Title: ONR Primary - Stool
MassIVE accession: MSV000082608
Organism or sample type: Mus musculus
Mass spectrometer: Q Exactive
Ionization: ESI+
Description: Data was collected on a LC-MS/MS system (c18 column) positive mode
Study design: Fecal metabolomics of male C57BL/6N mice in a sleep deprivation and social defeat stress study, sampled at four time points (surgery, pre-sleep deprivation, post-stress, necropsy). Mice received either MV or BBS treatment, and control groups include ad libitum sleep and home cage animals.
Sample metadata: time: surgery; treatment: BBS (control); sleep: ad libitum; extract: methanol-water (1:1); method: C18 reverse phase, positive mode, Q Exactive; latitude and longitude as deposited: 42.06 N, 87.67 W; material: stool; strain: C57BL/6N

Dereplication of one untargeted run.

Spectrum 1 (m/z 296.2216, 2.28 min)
strong (>30%): 296.2213 [C17H30NO3+ (precursor)] 237.1484 [C14H21O3+] 151.1118 [C10H15O+]
medium (5-30%): 149.0962 [C10H13O+] 133.1011 [C10H13+] 93.0698 [C7H9+]
weak (<5%): 175.1114
Ion C17H30NO3+, likely [M]+ of C17H30NO3; structure open.
Structure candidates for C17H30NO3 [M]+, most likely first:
CCC=CCC1C(=O)CCC1CC(=O)OCC[N+](C)(C)C (in silico) 0.13
C[N+](C)(C)CCOC(=O)CC12CC3CC(CC(O)(C3)C1)C2 (in silico) 0.06
other 0.81

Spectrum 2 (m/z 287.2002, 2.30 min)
strong (>30%): 287.2005 [C19H27O2+ (precursor)] 269.1893 [C19H25O+]
medium (5-30%): 251.1796 [C19H23+] 243.1744 [C17H23O+] 241.1948 [C18H25+] 169.1010 [C13H13+] 159.1170 [C12H15+] 157.1014 [C12H13+] 148.0756 146.0604 145.1017 [C11H13+] 140.0703 122.0600 119.0857 [C9H11+] 95.0855 [C7H11+]
weak (<5%): 242.1744 227.1812 225.1643 [C17H21+] 211.1492 [C16H19+] 209.1327 [C16H17+] 187.1137 183.1160 [C14H15+] 171.1162 [C13H15+] 156.0816 131.0861 [C10H11+] 128.0701 112.0759 111.0554 109.1018 [C8H13+] 107.0861 [C8H11+] 105.0703 [C8H9+] 93.0700 [C7H9+] 86.0964 84.0810 81.0702 [C6H9+] 72.0812
Ion formula C19H27O2+; adduct and structure open.

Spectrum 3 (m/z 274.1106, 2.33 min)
strong (>30%): 257.0843 [C12H17O4S+] 197.0809 [C10H13O4+] 179.0704 [C10H11O3+] 161.0599 [C10H9O2+] 151.0755 [C9H11O2+] 137.0599 [C8H9O2+] 133.0648 [C9H9O+] 119.0492 [C8H7O+] 105.0700 [C8H9+] 91.0543 [C7H7+]
medium (5-30%): 274.1101 [C12H20NO4S+ (precursor)] 228.1598 135.0803 [C9H11O+] 109.0648 [C7H9O+] 93.0699 [C7H9+] 88.0394 79.0547 [C6H7+] 70.0656 67.0547 [C5H7+]
weak (<5%): 210.1503 107.0857 [C8H11+] 85.0287 [C4H5O2+]
Tentative composition C12H20NO4S+.
